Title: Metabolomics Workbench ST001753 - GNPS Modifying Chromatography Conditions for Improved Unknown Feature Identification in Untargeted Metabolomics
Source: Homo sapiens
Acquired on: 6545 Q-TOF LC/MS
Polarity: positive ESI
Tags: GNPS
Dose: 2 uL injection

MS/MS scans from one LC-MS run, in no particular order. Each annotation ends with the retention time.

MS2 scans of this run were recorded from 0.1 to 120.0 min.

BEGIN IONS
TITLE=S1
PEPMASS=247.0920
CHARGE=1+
56.0504 7
60.0444 4 C2H6NO+
70.0660 3
74.0602 10 C3H8NO+
86.0603 17 C4H8NO+
88.0384 14 C3H6NO2+
102.0558 14
104.0703 4
114.0553 18 C5H8NO2+
116.0707 4 C5H10NO2+
125.0695 2
132.0652 100 C5H10NO3+
160.0601 48 C6H10NO4+ loss of C3H5NO2
188.0776 8
END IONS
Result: The ion is C9H15N2O6+. Confidence 1.00. Retention time: 3588 s.
Structure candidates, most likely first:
- O=C(O)CN(CO)CCN(CC(=O)O)CC(=O)O as [M+H-H2O]+ (17%)
- C=[N+](CCN(CC(=O)O)CC(=O)O)CC(=O)O as [M]+ (6%)
- none of these (77%)

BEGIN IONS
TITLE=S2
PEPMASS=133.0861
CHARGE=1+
45.0341 100 C2H5O+ loss of C4H8O2
62.9286 12
77.0371 3
89.0594 12 C4H9O2+ loss of C2H4O
106.0633 17
END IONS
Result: The ion is C6H13O3+. Possibly formed in the source. Confidence 0.98. Retention time: 6349 s.

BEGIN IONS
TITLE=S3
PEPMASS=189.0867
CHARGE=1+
56.0497 55 C3H6N+
70.0637 5
74.0606 13 C3H8NO+
85.0732 6
101.9592 6
102.0550 100 C4H8NO2+ loss of C3H5NO2
102.1279 3
130.0710 17
END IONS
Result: The ion is C7H13N2O4+. Class: Carboxylic acids and derivatives. Possibly formed in the source. Confidence 1.00. Retention time: 3742 s.

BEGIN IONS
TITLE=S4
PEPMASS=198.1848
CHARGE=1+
43.0546 100 C3H7+
44.0130 12 CH2NO+
44.0224 16
44.0496 8 C2H6N+
55.0541 30 C4H7+
57.0699 18 C4H9+
67.0543 7 C5H7+
69.0709 16
81.0701 56 C6H9+
81.1061 2
83.0864 20
86.0590 17 C4H8NO+
86.0966 10 C5H12N+
95.0835 11
96.0882 6
97.0992 27
102.0337 3
105.0703 5 C8H9+ loss of C4H15NO
111.0786 15
114.0888 11
121.0980 3
123.0798 20
133.1031 28
135.1135 32
198.1827 9 C12H24NO+ precursor
END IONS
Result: The ion is C12H24NO+. Confidence 1.00. Retention time: 6315 s.
Structure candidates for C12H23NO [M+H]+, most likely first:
- Azacyclotridecan-2-one, O=C1CCCCCCCCCCCN1 (10%)
- N-[(E)-dec-2-enyl]acetamide, CCCCCCCC=CCNC(C)=O (3%)
- none of these (87%)

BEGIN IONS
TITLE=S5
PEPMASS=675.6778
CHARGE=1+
97.1014 2
303.3039 3
321.3144 11 C22H41O+
338.3413 100 C22H44NO+
339.3438 11
END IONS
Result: The ion is C44H87N2O2+. Class: Fatty Acyls. Confidence 0.99. Retention time: 6124 s.

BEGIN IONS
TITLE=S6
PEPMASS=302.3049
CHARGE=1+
57.0709 2
70.0652 10 C4H8N+
70.0980 1
81.0691 8 C6H9+
88.0760 14 C4H10NO+
88.0971 1
102.0913 29 C5H12NO+
106.0842 1
109.0639 18
109.0978 10
123.0810 11
123.1154 1
165.0839 7
260.1274 2
284.2949 8 C18H38NO+ loss of H2O
302.3040 100 C18H40NO2+ precursor
END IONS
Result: C18H40NO2+; most likely C18H39NO2 as [M+H]+. No structure assigned. Confidence 0.81. Retention time: 6234 s.
Structure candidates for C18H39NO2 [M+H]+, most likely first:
- 2,2'-(Tetradecylimino)diethanol, CCCCCCCCCCCCCCN(CCO)CCO (13%)
- none of these (87%)

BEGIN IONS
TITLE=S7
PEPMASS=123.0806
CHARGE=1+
41.0388 35 C3H5+ loss of C5H6O
43.0184 64 C2H3O+ loss of C6H8
55.0543 52 C4H7+ loss of C4H4O
56.0503 29
67.0540 27 C5H7+ loss of C3H4O
77.0384 24 C6H5+ loss of C2H6O
77.0767 1
79.0530 19
81.0697 47 C6H9+ loss of C2H2O
94.8996 11
95.0455 15
95.0608 20
103.0529 27
103.0828 2
108.0563 8 C7H8O+•
123.0810 100 C8H11O+ precursor
END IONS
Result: C8H11O+; most likely C8H10O as [M+H]+. No structure assigned. Confidence 0.93. Retention time: 6250 s.
Structure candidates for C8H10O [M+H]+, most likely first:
- 2,3-dimethylphenol, Cc1cccc(O)c1C (22%)
- 3,4-Xylenol, Cc1ccc(O)cc1C (13%)
- 2,6-Xylenol, Cc1cccc(C)c1O (10%)
- 2,4-dimethylphenol, Cc1ccc(O)c(C)c1 (9%)
- none of these (46%)

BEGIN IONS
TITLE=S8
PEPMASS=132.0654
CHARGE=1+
42.0343 64 C2H4N+ loss of C3H6O3
45.0341 100 C2H5O+ loss of C3H5NO2
56.0499 86 C3H6N+ loss of C2H4O3
58.0654 6 C3H8N+ loss of C2H2O3
60.0448 27 C2H6NO+ loss of C3H4O2
62.9291 5
74.0602 62 C3H8NO+ loss of C2H2O2
86.0606 10 C4H8NO+ loss of CH2O2
88.0388 5 C3H6NO2+ loss of C2H4O
102.0544 5 C4H8NO2+ loss of CH2O
END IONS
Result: The ion is C5H10NO3+. Confidence 0.95. Retention time: 3585 s.

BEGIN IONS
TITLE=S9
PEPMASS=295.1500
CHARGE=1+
69.0350 4
70.0659 85 C4H8N+
71.0484 4 C4H7O+
73.0285 9 C3H5O2+
81.0317 5
88.0748 4 C4H10NO+
96.0440 13 C5H6NO+
98.0963 7 C6H12N+
111.0428 5
115.0839 7
116.0705 100 C5H10NO2+
119.9774 6
126.0500 4
134.0686 5
144.0652 5 C6H10NO3+
146.0849 5
162.0752 6 C6H12NO4+
178.0851 7 C10H12NO2+
194.0774 8
198.1105 6
211.1061 14 C10H15N2O3+ loss of CH8O4
213.1235 7 C10H17N2O3+ loss of CH6O4
242.0978 13
242.1195 7
259.0557 5
259.1282 46 C11H19N2O5+ loss of 2 H2O
260.1078 13
277.1385 17 C11H21N2O6+ loss of H2O
END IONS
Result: C11H23N2O7+; most likely C11H22N2O7 as [M+H]+. No structure assigned. Class: Carboxylic acids and derivatives. Confidence 0.96. Retention time: 3563 s.
Structure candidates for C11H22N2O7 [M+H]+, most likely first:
- NCCCC(NCC(=O)C(O)C(O)C(O)CO)C(=O)O (15%)
- NC(CCCNCC(=O)C(O)C(O)C(O)CO)C(=O)O (in silico) (12%)
- NC(CCCNCC1(O)OCC(O)C(O)C1O)C(=O)O (4%)
- none of these (69%)

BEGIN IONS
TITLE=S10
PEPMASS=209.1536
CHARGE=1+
43.0536 7 C3H7+
45.0347 18
55.0533 10 C4H7+
57.0340 24 C3H5O+
67.0542 29 C5H7+
69.0438 19
77.0372 8
79.0533 35 C6H7+
81.0697 100 C6H9+
83.0482 15 C5H7O+
93.0705 63 C7H9+
95.0851 27 C7H11+
97.0454 11
105.0703 9 C8H9+
107.0836 24
109.0628 11
109.1022 38
109.1433 3
111.0785 13
138.1264 4
139.1100 11
144.0584 8
147.1148 4
150.0615 5
164.1006 8
167.0806 4
174.1298 4
179.1165 10
END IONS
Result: The ion is C13H21O2+. Confidence 0.99. Retention time: 6314 s.

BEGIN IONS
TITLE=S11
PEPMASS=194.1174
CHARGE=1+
58.0657 27 C3H8N+
67.0534 22 C5H7+
135.0427 100 C8H7O2+ loss of C3H9N
148.1078 3
END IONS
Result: C11H16NO2+; most likely C11H15NO2 as [M+H]+. No structure assigned. Confidence 0.90. Retention time: 3717 s.
Structure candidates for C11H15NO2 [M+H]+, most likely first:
- 1,3-Benzodioxolylbutanamine, CCC(N)Cc1ccc2c(c1)OCO2 (24%)
- none of these (76%)

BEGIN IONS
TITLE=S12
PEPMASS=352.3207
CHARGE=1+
45.0451 15
57.0698 30 C4H9+
71.0500 18 C4H7O+
71.0861 32 C5H11+
72.0804 13 C4H10N+
81.0705 100 C6H9+
83.0866 57
89.0605 24
95.0857 93 C7H11+
99.0800 21 C6H11O+
107.0884 14
109.1021 13
123.0771 19
133.0991 26
135.1053 16
137.0952 41 C9H13O+
148.0748 16
149.1352 33
159.1141 18
161.1308 27
165.1638 11 C12H21+
177.1653 16
193.1549 12
223.1696 12 C14H23O2+
279.2274 11
310.1396 13
317.1953 22
335.2930 70 C22H39O2+ loss of NH3
END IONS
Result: The ion is C22H42NO2+. Confidence 0.99. Retention time: 6372 s.

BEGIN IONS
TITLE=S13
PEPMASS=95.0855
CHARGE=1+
41.0391 43 C3H5+ loss of C4H6
42.0327 10
55.0545 100 C4H7+ loss of C3H4
55.0818 3
65.0380 27 C5H5+ loss of C2H6
67.0551 27 C5H7+ loss of C2H4
79.0525 8
91.0549 18
95.0858 25 C7H11+ precursor
END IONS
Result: The ion is C7H11+. Confidence 1.00. Retention time: 6320 s.

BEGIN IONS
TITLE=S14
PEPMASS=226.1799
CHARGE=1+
43.0552 34
55.0176 29 C3H3O+
55.0552 63
57.0336 28 C3H5O+
57.0703 52 C4H9+
67.0550 52 C5H7+
69.0698 74 C5H9+
71.0856 34 C5H11+
81.0698 86 C6H9+
83.0847 79 C6H11+
84.0447 16 C4H6NO+
85.0645 16 C5H9O+
85.1016 29 C6H13+
91.0539 46 C7H7+
93.0701 90 C7H9+
95.0857 100 C7H11+
97.0630 16
97.1013 74 C7H13+
107.0856 35 C8H11+
114.0899 35
117.0698 32 C9H9+
121.0652 38 C8H9O+
125.0944 19
127.0735 17
131.0855 70 C10H11+ loss of C3H13NO2
145.1037 47
147.1164 49 C11H15+ loss of C2H9NO2
173.1318 53 C13H17+ loss of 2 H2O + NH3
END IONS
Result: The ion is C13H24NO2+. Confidence 1.00. Retention time: 6125 s.

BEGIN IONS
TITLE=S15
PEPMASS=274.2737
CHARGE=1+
57.0698 20 C4H9+
57.9013 1
71.0850 12 C5H11+
85.0975 3
88.0777 3
98.0576 5
139.0732 5
199.1077 3
200.2048 2
200.8684 2
230.2385 1
256.2610 7
256.2969 1
274.2743 100 C16H36NO2+ precursor
END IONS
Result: The ion is C16H36NO2+. Confidence 0.99. Retention time: 4466 s.

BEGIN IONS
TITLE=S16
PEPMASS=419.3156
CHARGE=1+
43.0551 18 C3H7+
57.0705 60 C4H9+
58.0735 3
71.0860 100 C5H11+
72.0886 2
85.1016 55 C6H13+
127.1473 3 C9H19+
149.0230 80 C8H5O3+
END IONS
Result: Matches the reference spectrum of Bis(3,5,5-trimethylhexyl) phthalate. Formula C26H42O4, ion [M+H]+, structure c1(C(=O)OCCC(C)CC(C)(C)C)ccccc1C(=O)OCCC(C)CC(C)(C)C. Ambiguous: Maxacalcitol (C=C1C(=CC=C2CCCC3(C)C2CCC3C(C)OCCC(C)(C)O)CC(O)CC1O) fits too. Retention time: 6126 s.

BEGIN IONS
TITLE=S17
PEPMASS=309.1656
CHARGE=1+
56.0483 6
81.0328 17 C5H5O+
83.9666 6
84.0804 64 C5H10N+
87.0441 11
114.0541 6
128.0700 56 C6H10NO2+
130.0863 44 C6H12NO2+
142.0725 7
147.1099 13
164.1068 13 C10H14NO+
166.1192 6
170.0797 6
180.0977 5
189.1238 6
210.1103 7
212.1249 10
219.1092 5
225.1223 100 C11H17N2O3+ loss of CH8O4
228.1223 6
246.1279 6
255.1349 9 C12H19N2O4+ loss of 3 H2O
256.1143 4
256.1377 8 C9H22NO7+ loss of C3H3N
273.1420 19
274.1479 4
291.1551 6 C12H23N2O6+ loss of H2O
309.1612 4
END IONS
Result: [M+H]+ of C12H24N2O7. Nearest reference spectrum fructosyl-lysine, C(O)(C(=O)CNCCCCC(N)C(=O)O)C(O)C(O)CO; the fit is partial, so an isomer is as likely. Class: Organic acids and derivatives / Carboxylic acids and derivatives. Retention time: 3570 s.

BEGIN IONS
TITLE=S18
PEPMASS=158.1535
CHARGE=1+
41.0389 30 C3H5+
46.0296 100 CH4NO+
55.0545 10 C4H7+
57.0702 47 C4H9+
58.0657 5 C3H8N+
130.9627 9
158.1520 36 C9H20NO+ precursor
END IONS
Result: C9H20NO+; most likely C9H19NO as [M+H]+. No structure assigned. Class: Carboxylic acids and derivatives. Confidence 0.95. Retention time: 6245 s.

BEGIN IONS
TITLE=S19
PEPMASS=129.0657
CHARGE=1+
42.0338 3
43.0415 3
44.0498 26 C2H6N+ loss of C3H3NO2
56.0140 4 C2H2NO+ loss of C3H7NO
56.0502 23 C3H6N+ loss of C2H3NO2
57.0571 3
58.0285 3
58.0641 5 C3H8N+ loss of C2HNO2
59.0140 3
72.0447 31 C3H6NO+ loss of C2H3NO
73.0763 11 C3H9N2+ loss of C2O2
83.0608 20 C4H7N2+ loss of CH2O2
84.0688 90
111.0546 4 C5H7N2O+ loss of H2O
129.0656 100 C5H9N2O2+ precursor
END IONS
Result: C5H9N2O2+; most likely C5H8N2O2 as [M+H]+. No structure assigned. Class: Carboxylic acids and derivatives. Confidence 0.96. Retention time: 3594 s.
Structure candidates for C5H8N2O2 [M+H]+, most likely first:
- 2-(4,5-dihydroimidazol-1-yl)acetic acid, O=C(O)CN1C=NCC1 (in silico) (13%)
- 1,2,3,6-tetrahydropyrazine-5-carboxylic acid, O=C(O)C1=NCCNC1 (5%)
- 3-methyl-4,5-dihydroimidazole-4-carboxylic acid, CN1C=NCC1C(=O)O (4%)
- 1-methyl-4,5-dihydroimidazole-4-carboxylic acid, CN1C=NC(C(=O)O)C1 (4%)
- none of these (74%)
